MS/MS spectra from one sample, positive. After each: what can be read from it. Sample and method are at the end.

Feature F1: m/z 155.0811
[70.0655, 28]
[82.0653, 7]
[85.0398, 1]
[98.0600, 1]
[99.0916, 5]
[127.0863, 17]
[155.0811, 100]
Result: Cyclo-prolylglycine, O=C1NCC(=O)N2CCCC12 or a close isomer (C7H10N2O2, [M+H]+). Likely class: Carboxylic acids and derivatives. Estimated probability 0.92. Retention time: 147 s.
Annotated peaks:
- 70.0655 = C4H8N+ (loss of C3H3NO2)
- 82.0653 = C5H8N+ (loss of C2H3NO2)
- 99.0916 = C5H11N2+ (loss of C2O2)
- 127.0863 = C6H11N2O+ (loss of CO)
- 155.0811 = precursor
Ranked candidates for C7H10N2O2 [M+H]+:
- Cyclo-prolylglycine, O=C1NCC(=O)N2CCCC12 (0.92)
- other (0.08)

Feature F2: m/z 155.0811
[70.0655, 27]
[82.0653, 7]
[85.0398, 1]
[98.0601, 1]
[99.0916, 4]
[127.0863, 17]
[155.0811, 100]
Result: Cyclo-prolylglycine, O=C1NCC(=O)N2CCCC12 or a close isomer (C7H10N2O2, [M+H]+). Likely class: Carboxylic acids and derivatives. Estimated probability 0.92. Retention time: 149 s.
Annotated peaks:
- 70.0655 = C4H8N+ (loss of C3H3NO2)
- 82.0653 = C5H8N+ (loss of C2H3NO2)
- 99.0916 = C5H11N2+ (loss of C2O2)
- 127.0863 = C6H11N2O+ (loss of CO)
- 155.0811 = precursor
Ranked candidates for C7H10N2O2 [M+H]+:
- Cyclo-prolylglycine, O=C1NCC(=O)N2CCCC12 (0.92)
- other (0.08)

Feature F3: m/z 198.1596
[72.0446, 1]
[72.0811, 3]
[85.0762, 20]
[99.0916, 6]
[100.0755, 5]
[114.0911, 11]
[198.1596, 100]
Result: Composition C10H20N3O+; not identified further. Estimated probability 0.99. Retention time: 150 s.
Annotated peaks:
- 72.0446 = C3H6NO+
- 72.0811 = C4H10N+
- 85.0762 = C4H9N2+
- 99.0916 = C5H11N2+ (loss of C5H9NO)
- 100.0755 = C5H10NO+ (loss of C5H10N2)
- 114.0911 = C6H12NO+ (loss of C4H8N2)
- 198.1596 = precursor

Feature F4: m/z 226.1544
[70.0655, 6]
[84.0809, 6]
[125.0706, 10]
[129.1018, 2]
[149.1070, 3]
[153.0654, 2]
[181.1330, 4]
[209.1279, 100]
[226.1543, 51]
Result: C11H20N3O2+; most likely C11H19N3O2 as [M+H]+. No structure assigned. Likely class: Carboxylic acids and derivatives. Estimated probability 0.98. Retention time: 151 s.
Annotated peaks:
- 70.0655 = C4H8N+
- 84.0809 = C5H10N+
- 125.0706 = C6H9N2O+
- 181.1330 = C10H17N2O+ (loss of CH3NO)
- 209.1279 = C11H17N2O2+ (loss of NH3)
- 226.1543 = precursor
Ranked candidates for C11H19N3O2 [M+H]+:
- NCCCCC1NC(=O)C2CCCN2C1=O (0.40)
- other (0.60)

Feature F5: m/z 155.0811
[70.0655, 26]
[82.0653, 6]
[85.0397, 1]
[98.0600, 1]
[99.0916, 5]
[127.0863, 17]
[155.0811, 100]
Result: Cyclo-prolylglycine, O=C1NCC(=O)N2CCCC12 or a close isomer (C7H10N2O2, [M+H]+). Estimated probability 0.92. Retention time: 151 s.
Annotated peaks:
- 70.0655 = C4H8N+ (loss of C3H3NO2)
- 82.0653 = C5H8N+ (loss of C2H3NO2)
- 99.0916 = C5H11N2+ (loss of C2O2)
- 127.0863 = C6H11N2O+ (loss of CO)
- 155.0811 = precursor
Ranked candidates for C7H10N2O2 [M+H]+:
- Cyclo-prolylglycine, O=C1NCC(=O)N2CCCC12 (0.92)
- other (0.08)

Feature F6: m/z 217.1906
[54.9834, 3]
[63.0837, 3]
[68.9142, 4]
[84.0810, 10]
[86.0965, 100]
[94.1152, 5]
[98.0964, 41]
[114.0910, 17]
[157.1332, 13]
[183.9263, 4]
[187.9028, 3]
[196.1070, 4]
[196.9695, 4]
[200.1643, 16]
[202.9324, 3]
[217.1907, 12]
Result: C11H25N2O2+; most likely C11H24N2O2 as [M+H]+. No structure assigned. Estimated probability 0.95. Retention time: 152 s.
Annotated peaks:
- 84.0810 = C5H10N+
- 86.0965 = C5H12N+
- 98.0964 = C6H12N+
- 114.0910 = C6H12NO+
- 157.1332 = C8H17N2O+ (loss of C3H8O)
- 200.1643 = C11H22NO2+ (loss of NH3)
- 217.1907 = precursor
Ranked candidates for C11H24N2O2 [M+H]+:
- CC(C)CC(NCCCCCN)C(=O)O (in silico) (0.06)
- NCCCCCNCCCCCC(=O)O (in silico) (0.05)
- NCCCCCNC(=O)CCCCCO (in silico) (0.03)
- other (0.86)

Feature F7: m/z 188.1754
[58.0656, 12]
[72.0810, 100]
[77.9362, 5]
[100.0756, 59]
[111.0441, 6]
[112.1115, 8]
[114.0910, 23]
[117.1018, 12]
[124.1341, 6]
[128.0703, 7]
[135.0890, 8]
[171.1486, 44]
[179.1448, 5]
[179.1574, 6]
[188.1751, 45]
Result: Neutral formula C9H21N3O ([M+H]+); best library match N1-Acetylspermidine, SMILES CC(=O)NCCCNCCCCN. Stereochemistry is not determined. Retention time: 153 s.
Annotated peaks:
- 58.0656 = C3H8N+
- 72.0810 = C4H10N+
- 100.0756 = C5H10NO+ (loss of C4H12N2)
- 112.1115 = C7H14N+ (loss of C2H8N2O)
- 114.0910 = C6H12NO+ (loss of C3H10N2)
- 117.1018 = C5H13N2O+ (loss of C4H9N)
- 171.1486 = C9H19N2O+ (loss of NH3)
- 188.1751 = precursor

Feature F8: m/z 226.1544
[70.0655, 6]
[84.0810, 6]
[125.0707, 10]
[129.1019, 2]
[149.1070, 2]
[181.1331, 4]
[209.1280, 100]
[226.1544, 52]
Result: C11H20N3O2+; most likely C11H19N3O2 as [M+H]+. No structure assigned. Estimated probability 0.98. Retention time: 153 s.
Annotated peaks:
- 70.0655 = C4H8N+
- 84.0810 = C5H10N+
- 125.0707 = C6H9N2O+
- 209.1280 = C11H17N2O2+ (loss of NH3)
- 226.1544 = precursor
Ranked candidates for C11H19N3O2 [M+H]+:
- NCCCCC1NC(=O)C2CCCN2C1=O (0.40)
- other (0.60)

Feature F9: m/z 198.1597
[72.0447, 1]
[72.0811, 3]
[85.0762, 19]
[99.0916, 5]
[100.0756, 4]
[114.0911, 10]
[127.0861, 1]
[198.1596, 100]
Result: Composition C10H20N3O+; not identified further. Estimated probability 0.99. Retention time: 153 s.
Annotated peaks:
- 72.0447 = C3H6NO+
- 72.0811 = C4H10N+
- 85.0762 = C4H9N2+
- 99.0916 = C5H11N2+ (loss of C5H9NO)
- 100.0756 = C5H10NO+ (loss of C5H10N2)
- 114.0911 = C6H12NO+ (loss of C4H8N2)
- 198.1596 = precursor

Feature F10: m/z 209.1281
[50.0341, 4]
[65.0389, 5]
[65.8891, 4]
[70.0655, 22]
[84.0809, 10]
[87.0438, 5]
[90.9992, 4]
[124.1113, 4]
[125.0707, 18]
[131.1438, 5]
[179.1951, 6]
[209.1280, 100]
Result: Composition C11H17N2O2+; not identified further. Estimated probability 0.93. Retention time: 154 s.
Annotated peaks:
- 65.0389 = C5H5+
- 70.0655 = C4H8N+
- 84.0809 = C5H10N+
- 87.0438 = C4H7O2+
- 124.1113 = C8H14N+ (loss of C3H3NO2)
- 125.0707 = C6H9N2O+ (loss of C5H8O)
- 209.1280 = precursor

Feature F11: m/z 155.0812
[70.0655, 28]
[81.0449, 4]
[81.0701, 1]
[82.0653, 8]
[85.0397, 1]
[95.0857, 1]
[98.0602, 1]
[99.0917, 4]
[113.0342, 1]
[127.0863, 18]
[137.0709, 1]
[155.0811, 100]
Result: Cyclo-prolylglycine, O=C1NCC(=O)N2CCCC12 or a close isomer (C7H10N2O2, [M+H]+). Likely class: Carboxylic acids and derivatives. Estimated probability 0.91. Retention time: 154 s.
Annotated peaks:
- 70.0655 = C4H8N+ (loss of C3H3NO2)
- 81.0449 = C4H5N2+ (loss of C3H6O2)
- 82.0653 = C5H8N+ (loss of C2H3NO2)
- 99.0917 = C5H11N2+ (loss of C2O2)
- 127.0863 = C6H11N2O+ (loss of CO)
- 155.0811 = precursor
Ranked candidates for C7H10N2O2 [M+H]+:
- Cyclo-prolylglycine, O=C1NCC(=O)N2CCCC12 (0.91)
- other (0.09)

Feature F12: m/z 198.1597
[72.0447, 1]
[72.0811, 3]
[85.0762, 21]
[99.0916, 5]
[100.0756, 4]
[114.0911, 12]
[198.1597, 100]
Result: Composition C10H20N3O+; not identified further. Estimated probability 0.99. Retention time: 155 s.
Annotated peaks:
- 72.0447 = C3H6NO+
- 72.0811 = C4H10N+
- 85.0762 = C4H9N2+
- 99.0916 = C5H11N2+ (loss of C5H9NO)
- 100.0756 = C5H10NO+ (loss of C5H10N2)
- 114.0911 = C6H12NO+ (loss of C4H8N2)
- 198.1597 = precursor

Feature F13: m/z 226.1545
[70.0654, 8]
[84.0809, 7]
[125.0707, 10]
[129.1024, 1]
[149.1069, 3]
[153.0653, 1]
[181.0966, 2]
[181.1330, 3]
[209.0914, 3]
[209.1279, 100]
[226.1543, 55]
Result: C11H20N3O2+; most likely C11H19N3O2 as [M+H]+. No structure assigned. Likely class: Carboxylic acids and derivatives. Estimated probability 0.97. Retention time: 155 s.
Annotated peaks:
- 70.0654 = C4H8N+
- 84.0809 = C5H10N+
- 125.0707 = C6H9N2O+
- 209.1279 = C11H17N2O2+ (loss of NH3)
- 226.1543 = precursor
Ranked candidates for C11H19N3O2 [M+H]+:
- NCCCCC1NC(=O)C2CCCN2C1=O (0.40)
- other (0.60)

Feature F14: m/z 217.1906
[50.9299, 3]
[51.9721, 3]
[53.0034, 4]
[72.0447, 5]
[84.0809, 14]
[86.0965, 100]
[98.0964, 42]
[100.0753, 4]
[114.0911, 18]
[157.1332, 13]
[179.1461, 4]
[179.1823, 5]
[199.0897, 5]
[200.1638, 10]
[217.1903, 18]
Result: C11H25N2O2+; most likely C11H24N2O2 as [M+H]+. No structure assigned. Estimated probability 0.95. Retention time: 156 s.
Annotated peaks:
- 72.0447 = C3H6NO+
- 84.0809 = C5H10N+
- 86.0965 = C5H12N+
- 98.0964 = C6H12N+
- 114.0911 = C6H12NO+
- 157.1332 = C8H17N2O+ (loss of C3H8O)
- 200.1638 = C11H22NO2+ (loss of NH3)
- 217.1903 = precursor
Ranked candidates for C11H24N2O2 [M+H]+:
- CC(C)CC(NCCCCCN)C(=O)O (in silico) (0.06)
- NCCCCCNCCCCCC(=O)O (in silico) (0.05)
- NCCCCCNC(=O)CCCCCO (in silico) (0.03)
- other (0.86)

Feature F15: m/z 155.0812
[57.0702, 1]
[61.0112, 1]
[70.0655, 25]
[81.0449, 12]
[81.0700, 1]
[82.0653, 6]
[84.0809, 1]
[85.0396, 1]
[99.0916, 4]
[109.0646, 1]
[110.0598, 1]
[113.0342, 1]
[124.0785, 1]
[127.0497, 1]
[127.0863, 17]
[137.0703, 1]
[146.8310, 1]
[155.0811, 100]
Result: Composition C7H11N2O2+; not identified further. Estimated probability 1.00. Retention time: 156 s.
Annotated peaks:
- 70.0655 = C4H8N+ (loss of C3H3NO2)
- 81.0449 = C4H5N2+ (loss of C3H6O2)
- 81.0700 = C6H9+ (loss of CH2N2O2)
- 82.0653 = C5H8N+ (loss of C2H3NO2)
- 84.0809 = C5H10N+ (loss of C2HNO2)
- 99.0916 = C5H11N2+ (loss of C2O2)
- 127.0863 = C6H11N2O+ (loss of CO)
- 155.0811 = precursor

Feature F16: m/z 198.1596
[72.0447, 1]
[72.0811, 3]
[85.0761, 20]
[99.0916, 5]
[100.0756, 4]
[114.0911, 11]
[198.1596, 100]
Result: Composition C10H20N3O+; not identified further. Estimated probability 0.99. Retention time: 157 s.
Annotated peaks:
- 72.0447 = C3H6NO+
- 72.0811 = C4H10N+
- 85.0761 = C4H9N2+
- 99.0916 = C5H11N2+ (loss of C5H9NO)
- 100.0756 = C5H10NO+ (loss of C5H10N2)
- 114.0911 = C6H12NO+ (loss of C4H8N2)
- 198.1596 = precursor

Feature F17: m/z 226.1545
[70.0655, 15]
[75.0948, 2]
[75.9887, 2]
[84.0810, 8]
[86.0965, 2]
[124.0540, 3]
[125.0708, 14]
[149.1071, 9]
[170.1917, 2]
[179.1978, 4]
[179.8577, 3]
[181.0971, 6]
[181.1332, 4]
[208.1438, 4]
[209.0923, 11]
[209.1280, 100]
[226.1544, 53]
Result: C11H20N3O2+; most likely C11H19N3O2 as [M+H]+. No structure assigned. Likely class: Carboxylic acids and derivatives. Estimated probability 0.94. Retention time: 157 s.
Annotated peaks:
- 70.0655 = C4H8N+
- 84.0810 = C5H10N+
- 125.0708 = C6H9N2O+
- 149.1071 = C9H13N2+ (loss of C2H7NO2)
- 181.0971 = C9H13N2O2+ (loss of C2H7N)
- 181.1332 = C10H17N2O+ (loss of CH3NO)
- 209.1280 = C11H17N2O2+ (loss of NH3)
- 226.1544 = precursor
Ranked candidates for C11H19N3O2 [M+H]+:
- NCCCCC1NC(=O)C2CCCN2C1=O (0.40)
- other (0.60)

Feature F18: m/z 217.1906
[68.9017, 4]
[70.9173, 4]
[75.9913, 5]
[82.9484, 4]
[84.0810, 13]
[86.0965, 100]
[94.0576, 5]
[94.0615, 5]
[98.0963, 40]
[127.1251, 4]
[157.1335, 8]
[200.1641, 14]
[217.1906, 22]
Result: C11H25N2O2+; most likely C11H24N2O2 as [M+H]+. No structure assigned. Estimated probability 0.95. Retention time: 159 s.
Annotated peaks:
- 84.0810 = C5H10N+
- 86.0965 = C5H12N+
- 98.0963 = C6H12N+
- 157.1335 = C8H17N2O+ (loss of C3H8O)
- 200.1641 = C11H22NO2+ (loss of NH3)
- 217.1906 = precursor
Ranked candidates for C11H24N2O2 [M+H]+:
- CC(C)CC(NCCCCCN)C(=O)O (in silico) (0.06)
- NCCCCCNCCCCCC(=O)O (in silico) (0.05)
- NCCCCCNC(=O)CCCCCO (in silico) (0.03)
- other (0.86)

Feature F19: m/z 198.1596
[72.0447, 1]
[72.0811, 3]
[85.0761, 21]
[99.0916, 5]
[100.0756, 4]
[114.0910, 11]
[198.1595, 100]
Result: Composition C10H20N3O+; not identified further. Estimated probability 0.99. Retention time: 159 s.
Annotated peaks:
- 72.0447 = C3H6NO+
- 72.0811 = C4H10N+
- 85.0761 = C4H9N2+
- 99.0916 = C5H11N2+ (loss of C5H9NO)
- 100.0756 = C5H10NO+ (loss of C5H10N2)
- 114.0910 = C6H12NO+ (loss of C4H8N2)
- 198.1595 = precursor

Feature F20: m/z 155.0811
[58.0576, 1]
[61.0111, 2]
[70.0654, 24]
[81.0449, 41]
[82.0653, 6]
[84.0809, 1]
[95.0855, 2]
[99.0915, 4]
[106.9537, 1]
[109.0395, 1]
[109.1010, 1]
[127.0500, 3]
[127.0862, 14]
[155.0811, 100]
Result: C7H11N2O2+; most likely C7H10N2O2 as [M+H]+. No structure assigned. Estimated probability 1.00. Retention time: 159 s.
Annotated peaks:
- 70.0654 = C4H8N+ (loss of C3H3NO2)
- 81.0449 = C4H5N2+ (loss of C3H6O2)
- 82.0653 = C5H8N+ (loss of C2H3NO2)
- 99.0915 = C5H11N2+ (loss of C2O2)
- 127.0500 = C5H7N2O2+ (loss of C2H4)
- 127.0862 = C6H11N2O+ (loss of CO)
- 155.0811 = precursor
Ranked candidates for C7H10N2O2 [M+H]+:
- Cyclo-prolylglycine, O=C1NCC(=O)N2CCCC12 (0.25)
- other (0.75)

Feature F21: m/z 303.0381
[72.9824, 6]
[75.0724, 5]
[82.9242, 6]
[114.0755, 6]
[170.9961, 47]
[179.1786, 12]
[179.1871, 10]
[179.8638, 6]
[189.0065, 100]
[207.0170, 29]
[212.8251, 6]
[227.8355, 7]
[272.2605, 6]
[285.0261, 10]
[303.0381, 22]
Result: No annotation. Retention time: 159 s.

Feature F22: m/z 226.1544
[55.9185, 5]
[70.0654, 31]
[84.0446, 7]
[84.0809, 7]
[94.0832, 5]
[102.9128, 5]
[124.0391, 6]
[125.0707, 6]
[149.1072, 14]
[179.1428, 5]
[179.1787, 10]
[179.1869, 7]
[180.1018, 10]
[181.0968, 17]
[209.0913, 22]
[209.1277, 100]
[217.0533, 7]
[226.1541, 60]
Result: Composition C11H20N3O2+; not identified further. Estimated probability 0.97. Retention time: 159 s.
Annotated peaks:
- 70.0654 = C4H8N+
- 84.0446 = C4H6NO+
- 84.0809 = C5H10N+
- 124.0391 = C6H6NO2+
- 125.0707 = C6H9N2O+
- 149.1072 = C9H13N2+ (loss of C2H7NO2)
- 180.1018 = C10H14NO2+ (loss of CH6N2)
- 181.0968 = C9H13N2O2+ (loss of C2H7N)
- 209.1277 = C11H17N2O2+ (loss of NH3)
- 226.1541 = precursor
Ranked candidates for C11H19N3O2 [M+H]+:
- NCCCCC1NC(=O)C2CCCN2C1=O (0.17)
- other (0.83)

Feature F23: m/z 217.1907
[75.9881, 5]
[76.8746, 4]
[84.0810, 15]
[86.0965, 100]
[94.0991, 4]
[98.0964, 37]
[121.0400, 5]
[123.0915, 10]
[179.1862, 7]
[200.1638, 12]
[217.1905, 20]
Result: C11H25N2O2+; most likely C11H24N2O2 as [M+H]+. No structure assigned. Estimated probability 0.94. Retention time: 161 s.
Annotated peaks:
- 84.0810 = C5H10N+
- 86.0965 = C5H12N+
- 98.0964 = C6H12N+
- 200.1638 = C11H22NO2+ (loss of NH3)
- 217.1905 = precursor
Ranked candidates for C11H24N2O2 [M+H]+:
- CC(C)CC(NCCCCCN)C(=O)O (in silico) (0.06)
- NCCCCCNCCCCCC(=O)O (in silico) (0.05)
- NCCCCCNC(=O)CCCCCO (in silico) (0.03)
- other (0.86)

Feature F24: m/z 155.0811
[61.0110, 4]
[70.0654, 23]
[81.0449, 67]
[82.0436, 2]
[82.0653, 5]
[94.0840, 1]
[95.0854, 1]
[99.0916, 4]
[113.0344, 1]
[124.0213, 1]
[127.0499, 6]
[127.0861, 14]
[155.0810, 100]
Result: C7H11N2O2+; most likely C7H10N2O2 as [M+H]+. No structure assigned. Estimated probability 1.00. Retention time: 162 s.
Annotated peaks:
- 70.0654 = C4H8N+ (loss of C3H3NO2)
- 81.0449 = C4H5N2+ (loss of C3H6O2)
- 82.0653 = C5H8N+ (loss of C2H3NO2)
- 99.0916 = C5H11N2+ (loss of C2O2)
- 127.0499 = C5H7N2O2+ (loss of C2H4)
- 127.0861 = C6H11N2O+ (loss of CO)
- 155.0810 = precursor
Ranked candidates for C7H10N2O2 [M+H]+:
- Cyclo-prolylglycine, O=C1NCC(=O)N2CCCC12 (0.25)
- other (0.75)

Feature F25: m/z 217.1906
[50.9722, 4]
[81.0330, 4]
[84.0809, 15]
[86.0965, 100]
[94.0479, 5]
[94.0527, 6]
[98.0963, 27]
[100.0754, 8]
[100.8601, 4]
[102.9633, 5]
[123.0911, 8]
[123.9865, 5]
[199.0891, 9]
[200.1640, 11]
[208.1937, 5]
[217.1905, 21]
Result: C11H25N2O2+; most likely C11H24N2O2 as [M+H]+. No structure assigned. Estimated probability 0.93. Retention time: 164 s.
Annotated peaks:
- 81.0330 = C5H5O+
- 84.0809 = C5H10N+
- 86.0965 = C5H12N+
- 98.0963 = C6H12N+
- 100.0754 = C5H10NO+
- 200.1640 = C11H22NO2+ (loss of NH3)
- 217.1905 = precursor
Ranked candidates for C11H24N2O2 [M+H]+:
- CC(C)CC(NCCCCCN)C(=O)O (in silico) (0.06)
- NCCCCCNCCCCCC(=O)O (in silico) (0.05)
- NCCCCCNC(=O)CCCCCO (in silico) (0.03)
- other (0.86)

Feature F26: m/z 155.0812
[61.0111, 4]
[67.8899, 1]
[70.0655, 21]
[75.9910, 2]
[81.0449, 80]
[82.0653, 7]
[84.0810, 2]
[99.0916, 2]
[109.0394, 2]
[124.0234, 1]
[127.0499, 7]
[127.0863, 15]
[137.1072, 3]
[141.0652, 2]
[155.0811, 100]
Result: C7H11N2O2+; most likely C7H10N2O2 as [M+H]+. No structure assigned. Estimated probability 1.00. Retention time: 165 s.
Annotated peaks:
- 70.0655 = C4H8N+ (loss of C3H3NO2)
- 81.0449 = C4H5N2+ (loss of C3H6O2)
- 82.0653 = C5H8N+ (loss of C2H3NO2)
- 127.0499 = C5H7N2O2+ (loss of C2H4)
- 127.0863 = C6H11N2O+ (loss of CO)
- 155.0811 = precursor
Ranked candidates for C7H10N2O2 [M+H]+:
- Cyclo-prolylglycine, O=C1NCC(=O)N2CCCC12 (0.25)
- other (0.75)

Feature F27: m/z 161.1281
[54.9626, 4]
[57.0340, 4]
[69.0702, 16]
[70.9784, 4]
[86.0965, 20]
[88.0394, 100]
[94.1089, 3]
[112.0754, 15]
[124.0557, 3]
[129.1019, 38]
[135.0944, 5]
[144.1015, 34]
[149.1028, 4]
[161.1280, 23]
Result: Composition C7H17N2O2+; not identified further. Likely class: Carboxylic acids and derivatives. Estimated probability 1.00. Retention time: 167 s.
Annotated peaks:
- 69.0702 = C5H9+ (loss of C2H8N2O2)
- 86.0965 = C5H12N+ (loss of C2H5NO2)
- 88.0394 = C3H6NO2+ (loss of C4H11N)
- 112.0754 = C6H10NO+ (loss of CH7NO)
- 129.1019 = C6H13N2O+ (loss of CH4O)
- 144.1015 = C7H14NO2+ (loss of NH3)
- 161.1280 = precursor

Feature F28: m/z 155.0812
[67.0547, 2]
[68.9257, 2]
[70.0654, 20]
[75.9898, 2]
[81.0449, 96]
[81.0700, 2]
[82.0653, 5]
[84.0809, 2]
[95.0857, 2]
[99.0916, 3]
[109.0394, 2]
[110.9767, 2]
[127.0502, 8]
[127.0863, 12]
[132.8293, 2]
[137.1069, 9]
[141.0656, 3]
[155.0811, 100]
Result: C7H11N2O2+; most likely C7H10N2O2 as [M+H]+. No structure assigned. Estimated probability 0.99. Retention time: 168 s.
Annotated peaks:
- 70.0654 = C4H8N+ (loss of C3H3NO2)
- 81.0449 = C4H5N2+ (loss of C3H6O2)
- 82.0653 = C5H8N+ (loss of C2H3NO2)
- 127.0502 = C5H7N2O2+ (loss of C2H4)
- 127.0863 = C6H11N2O+ (loss of CO)
- 155.0811 = precursor
Ranked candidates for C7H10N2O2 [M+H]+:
- Cyclo-prolylglycine, O=C1NCC(=O)N2CCCC12 (0.25)
- other (0.75)

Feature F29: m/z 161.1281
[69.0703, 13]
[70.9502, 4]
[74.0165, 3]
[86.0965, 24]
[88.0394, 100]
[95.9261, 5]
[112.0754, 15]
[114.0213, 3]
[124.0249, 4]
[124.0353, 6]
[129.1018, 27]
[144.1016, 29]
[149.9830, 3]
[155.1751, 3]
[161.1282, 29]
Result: Composition C7H17N2O2+; not identified further. Estimated probability 1.00. Retention time: 170 s.
Annotated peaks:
- 69.0703 = C5H9+ (loss of C2H8N2O2)
- 86.0965 = C5H12N+ (loss of C2H5NO2)
- 88.0394 = C3H6NO2+ (loss of C4H11N)
- 112.0754 = C6H10NO+ (loss of CH7NO)
- 129.1018 = C6H13N2O+ (loss of CH4O)
- 144.1016 = C7H14NO2+ (loss of NH3)
- 161.1282 = precursor

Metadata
Study design: Untargeted comparative metabolomics of C. elegans wild type and hacl-1 alpha-oxidation mutants, including citronellic acid supplementation and cyclopropane-lipid-deficient bacterial diet. These runs are pooled samples used for MS/MS acquisition.
Sample: run type: pooled QC; method: positive ionization, MS/MS, C18 HPLC-HRMS
Study: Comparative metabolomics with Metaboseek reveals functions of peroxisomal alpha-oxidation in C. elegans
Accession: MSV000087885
